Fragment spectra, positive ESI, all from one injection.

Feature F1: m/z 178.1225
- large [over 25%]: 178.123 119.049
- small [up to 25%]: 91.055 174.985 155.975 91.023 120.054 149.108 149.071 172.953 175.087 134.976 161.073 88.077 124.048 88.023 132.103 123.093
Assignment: The ion is C11H16NO+. Confidence 1.00. Observed at 115 s.
Peak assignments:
178.123 precursor
119.049 C8H7O+ (loss of C3H9N)
91.055 C7H7+ (loss of C4H9NO)
88.077 C4H10NO+ (loss of C7H6)

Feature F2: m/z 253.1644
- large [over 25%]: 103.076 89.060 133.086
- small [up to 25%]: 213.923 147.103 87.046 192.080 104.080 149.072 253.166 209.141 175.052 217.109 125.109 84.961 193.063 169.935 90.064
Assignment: Likely formula C11H24O6 ([M+H]+, ion C11H25O6+). Class: Organooxygen compounds. Confidence 0.98. Observed at 103 s.
Chance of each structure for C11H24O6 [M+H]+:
2,5,8,11,14-Pentaoxahexadecan-16-ol, COCCOCCOCCOCCOCCO (19%)
other (81%)
Peak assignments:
253.166 precursor
147.103 C7H15O3+
103.076 C5H11O2+
89.060 C4H9O2+
87.046 C4H7O2+

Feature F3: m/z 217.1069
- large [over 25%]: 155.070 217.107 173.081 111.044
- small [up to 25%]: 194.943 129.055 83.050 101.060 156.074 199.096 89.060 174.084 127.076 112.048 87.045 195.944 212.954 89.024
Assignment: The ion is C10H17O5+. Confidence 0.99. Observed at 100 s.
Peak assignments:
217.107 precursor
199.096 C10H15O4+ (loss of H2O)
129.055 C6H9O3+ (loss of C4H8O2)
127.076 C7H11O2+ (loss of C3H6O3)
111.044 C6H7O2+
101.060 C5H9O2+
89.060 C4H9O2+
87.045 C4H7O2+
83.050 C5H7O+

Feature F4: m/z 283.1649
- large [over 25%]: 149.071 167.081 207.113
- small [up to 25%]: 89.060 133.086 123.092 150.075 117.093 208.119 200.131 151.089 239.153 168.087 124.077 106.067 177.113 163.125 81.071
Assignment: Likely formula C14H22N2O4 ([M+H]+, ion C14H23N2O4+). Class: Benzene and substituted derivatives. Confidence 0.96. Observed at 116 s.
Peak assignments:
207.113 C11H15N2O2+ (loss of C3H8O2)
167.081 C8H11N2O2+
151.089 C8H11N2O+
149.071 C8H9N2O+
124.077 C7H10NO+
123.092 C7H11N2+
117.093 C6H13O2+
106.067 C7H8N+

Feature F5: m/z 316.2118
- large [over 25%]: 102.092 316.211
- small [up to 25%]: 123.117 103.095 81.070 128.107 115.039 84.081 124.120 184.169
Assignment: Likely formula C16H29NO5 ([M+H]+, ion C16H30NO5+). Class: Fatty Acyls. Confidence 0.92. Observed at 107 s.
Chance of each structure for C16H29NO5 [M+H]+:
COC(=O)CCC(=O)OCCN1C(C)(C)CC(O)CC1(C)C (11%)
CC1(C)CC(OC(=O)CCCC(=O)O)CC(C)(C)N1CCO (in silico) (3%)
COC(=O)CCC(=O)OC1CC(C)(C)N(CCO)C(C)(C)C1 (in silico) (3%)
other (83%)
Peak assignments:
316.211 precursor
123.117 C9H15+
102.092 C5H12NO+
81.070 C6H9+

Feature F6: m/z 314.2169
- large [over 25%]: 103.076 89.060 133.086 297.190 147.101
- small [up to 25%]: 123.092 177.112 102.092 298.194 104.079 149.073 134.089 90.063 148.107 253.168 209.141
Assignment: Likely formula C13H28O7 ([M+NH4]+, ion C13H32NO7+). Class: Organooxygen compounds. Confidence 1.00. Observed at 119 s.
Chance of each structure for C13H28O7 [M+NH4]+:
hexaethylene glycol monomethyl ether, COCCOCCOCCOCCOCCOCCO (50%)
other (50%)
Peak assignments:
297.190 C13H29O7+ (loss of NH3)
147.101 C7H15O3+
103.076 C5H11O2+
89.060 C4H9O2+

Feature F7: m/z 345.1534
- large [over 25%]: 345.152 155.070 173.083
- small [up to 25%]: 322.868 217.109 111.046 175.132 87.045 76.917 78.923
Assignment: The ion is C14H26NaO8+. Class: Fatty Acyls. This ion alone may not settle the call. Confidence 0.96. Observed at 99 s.
Peak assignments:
345.152 precursor
217.109 C10H17O5+
175.132 C9H19O3+
111.046 C6H7O2+
87.045 C4H7O2+

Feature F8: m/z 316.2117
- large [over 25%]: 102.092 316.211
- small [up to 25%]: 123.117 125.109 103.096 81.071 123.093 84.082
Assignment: Likely formula C16H29NO5 ([M+H]+, ion C16H30NO5+). Class: Fatty Acyls. Confidence 0.91. Observed at 113 s.
Chance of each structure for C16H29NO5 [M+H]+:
COC(=O)CCC(=O)OCCN1C(C)(C)CC(O)CC1(C)C (11%)
CC1(C)CC(OC(=O)CCCC(=O)O)CC(C)(C)N1CCO (in silico) (3%)
COC(=O)CCC(=O)OC1CC(C)(C)N(CCO)C(C)(C)C1 (in silico) (3%)
other (83%)
Peak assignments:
316.211 precursor
123.117 C9H15+
102.092 C5H12NO+
81.071 C6H9+

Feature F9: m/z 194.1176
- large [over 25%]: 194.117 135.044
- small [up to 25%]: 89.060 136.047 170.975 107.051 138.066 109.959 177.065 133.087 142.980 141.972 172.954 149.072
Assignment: The ion is C11H16NO2+. Confidence 0.99. Observed at 106 s.
Peak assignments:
194.117 precursor
135.044 C8H7O2+ (loss of C3H9N)
107.051 C7H7O+ (loss of C4H9NO)

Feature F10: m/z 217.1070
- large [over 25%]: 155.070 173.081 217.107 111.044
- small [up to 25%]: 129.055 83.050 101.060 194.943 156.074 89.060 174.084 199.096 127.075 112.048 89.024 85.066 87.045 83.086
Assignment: The ion is C10H17O5+. Confidence 0.99. Observed at 118 s.
Peak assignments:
217.107 precursor
199.096 C10H15O4+ (loss of H2O)
129.055 C6H9O3+ (loss of C4H8O2)
127.075 C7H11O2+ (loss of C3H6O3)
111.044 C6H7O2+
101.060 C5H9O2+
89.060 C4H9O2+
83.050 C5H7O+

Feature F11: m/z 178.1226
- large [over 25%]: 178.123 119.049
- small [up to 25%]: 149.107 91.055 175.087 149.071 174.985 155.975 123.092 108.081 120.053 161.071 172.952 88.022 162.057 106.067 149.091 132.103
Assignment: Likely formula C11H15NO ([M+H]+, ion C11H16NO+). Confidence 0.97. Observed at 110 s.
Peak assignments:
178.123 precursor
119.049 C8H7O+ (loss of C3H9N)
108.081 C7H10N+ (loss of C4H6O)
106.067 C7H8N+ (loss of C4H8O)
91.055 C7H7+ (loss of C4H9NO)

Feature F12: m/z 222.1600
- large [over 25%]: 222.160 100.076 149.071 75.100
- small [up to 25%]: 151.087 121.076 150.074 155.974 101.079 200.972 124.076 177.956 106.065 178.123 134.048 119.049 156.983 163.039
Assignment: Likely formula C12H19N3O ([M+H]+, ion C12H20N3O+). Class: Benzene and substituted derivatives. Confidence 0.99. Observed at 119 s.
Chance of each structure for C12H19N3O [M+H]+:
3-(3-amino-4-methylphenyl)-1,1-diethylurea, CCN(CC)C(=O)Nc1ccc(C)c(N)c1 (12%)
3-(3-amino-2-methylphenyl)-1,1-diethylurea, CCN(CC)C(=O)Nc1cccc(N)c1C (11%)
3-(5-amino-2-methylphenyl)-1,1-diethylurea, CCN(CC)C(=O)Nc1cc(N)ccc1C (8%)
other (69%)
Peak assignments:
222.160 precursor
151.087 C8H11N2O+ (loss of C4H9N)
149.071 C8H9N2O+ (loss of C4H11N)
124.076 C7H10NO+ (loss of C5H10N2)
121.076 C7H9N2+
100.076 C5H10NO+

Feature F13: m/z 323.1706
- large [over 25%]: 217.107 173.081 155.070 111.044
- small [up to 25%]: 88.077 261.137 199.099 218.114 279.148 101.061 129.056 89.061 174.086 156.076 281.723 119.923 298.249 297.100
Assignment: The ion is C14H27O8+. Class: Fatty Acyls. Confidence 0.98. Observed at 111 s.
Peak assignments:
217.107 C10H17O5+
129.056 C6H9O3+
111.044 C6H7O2+
101.061 C5H9O2+
89.061 C4H9O2+

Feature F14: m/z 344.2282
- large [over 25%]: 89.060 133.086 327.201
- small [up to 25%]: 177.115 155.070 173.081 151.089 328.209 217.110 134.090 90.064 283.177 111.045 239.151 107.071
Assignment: [M+NH4]+ of C14H30O8: heptaethylene glycol, OCCOCCOCCOCCOCCOCCOCCO. Class: Organooxygen compounds. Confidence 0.95. Observed at 108 s.
Chance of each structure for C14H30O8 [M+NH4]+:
heptaethylene glycol, OCCOCCOCCOCCOCCOCCOCCO (95%)
other (5%)
Peak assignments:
327.201 C14H31O8+ (loss of NH3)
89.060 C4H9O2+

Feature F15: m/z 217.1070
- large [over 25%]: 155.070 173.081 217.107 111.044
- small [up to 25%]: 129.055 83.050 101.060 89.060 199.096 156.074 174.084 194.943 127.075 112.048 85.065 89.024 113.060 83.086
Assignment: The ion is C10H17O5+. Confidence 0.99. Observed at 112 s.
Peak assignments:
217.107 precursor
199.096 C10H15O4+ (loss of H2O)
129.055 C6H9O3+ (loss of C4H8O2)
127.075 C7H11O2+ (loss of C3H6O3)
111.044 C6H7O2+
101.060 C5H9O2+
89.060 C4H9O2+
83.050 C5H7O+

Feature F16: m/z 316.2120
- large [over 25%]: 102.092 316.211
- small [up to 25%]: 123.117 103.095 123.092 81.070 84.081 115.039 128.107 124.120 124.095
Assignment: Likely formula C16H29NO5 ([M+H]+, ion C16H30NO5+). Class: Fatty Acyls. Confidence 0.92. Observed at 101 s.
Chance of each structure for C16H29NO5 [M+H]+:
COC(=O)CCC(=O)OCCN1C(C)(C)CC(O)CC1(C)C (11%)
CC1(C)CC(OC(=O)CCCC(=O)O)CC(C)(C)N1CCO (in silico) (3%)
COC(=O)CCC(=O)OC1CC(C)(C)N(CCO)C(C)(C)C1 (in silico) (3%)
other (83%)
Peak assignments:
316.211 precursor
123.117 C9H15+
115.039 C5H7O3+
102.092 C5H12NO+
84.081 C5H10N+
81.070 C6H9+

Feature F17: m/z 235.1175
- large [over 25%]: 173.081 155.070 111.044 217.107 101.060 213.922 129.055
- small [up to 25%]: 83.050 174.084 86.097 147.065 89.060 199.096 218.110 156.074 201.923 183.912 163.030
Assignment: [M+NH4]+ of C11H11N3O2. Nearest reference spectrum Piroximone, c1cnccc1C(=O)c1[nH]c(=O)[nH]c1CC; the fit is partial, so an isomer is as likely. (Organic oxygen compounds / Organooxygen compounds). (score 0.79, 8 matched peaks). Observed at 116 s.
Peak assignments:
217.107 C11H13N4O+ (loss of H2O)
147.065 C7H7N4+ (loss of C4H8O2)
111.044 C6H7O2+
101.060 C5H9O2+
83.050 C5H7O+

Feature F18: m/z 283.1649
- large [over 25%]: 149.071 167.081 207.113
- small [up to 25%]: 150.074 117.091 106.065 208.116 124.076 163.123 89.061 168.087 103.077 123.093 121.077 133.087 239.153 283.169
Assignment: Likely formula C14H22N2O4 ([M+H]+, ion C14H23N2O4+). Class: Benzene and substituted derivatives. Confidence 0.99. Observed at 109 s.
Peak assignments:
283.169 precursor
207.113 C11H15N2O2+ (loss of C3H8O2)
167.081 C8H11N2O2+
163.123 C10H15N2+
149.071 C8H9N2O+
124.076 C7H10NO+
117.091 C6H13O2+
106.065 C7H8N+

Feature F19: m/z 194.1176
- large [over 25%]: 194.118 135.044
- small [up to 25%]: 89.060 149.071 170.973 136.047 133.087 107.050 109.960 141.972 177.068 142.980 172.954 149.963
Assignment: The ion is C11H16NO2+. Confidence 0.99. Observed at 112 s.
Peak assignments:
194.118 precursor
135.044 C8H7O2+ (loss of C3H9N)
107.050 C7H7O+ (loss of C4H9NO)

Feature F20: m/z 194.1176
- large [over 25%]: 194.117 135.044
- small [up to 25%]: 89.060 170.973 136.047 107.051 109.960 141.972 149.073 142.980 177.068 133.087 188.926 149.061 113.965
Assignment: The ion is C11H16NO2+. Confidence 0.99. Observed at 119 s.
Peak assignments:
194.117 precursor
135.044 C8H7O2+ (loss of C3H9N)
107.051 C7H7O+ (loss of C4H9NO)

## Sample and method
Species: Homo sapiens
Instrument: Q Exactive
Study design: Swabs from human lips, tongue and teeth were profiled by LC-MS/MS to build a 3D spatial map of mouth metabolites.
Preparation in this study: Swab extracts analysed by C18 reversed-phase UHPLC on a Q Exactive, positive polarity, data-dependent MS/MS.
Material: mouth swab
Method: C18 RP-UHPLC, Q Exactive, positive mode
Title: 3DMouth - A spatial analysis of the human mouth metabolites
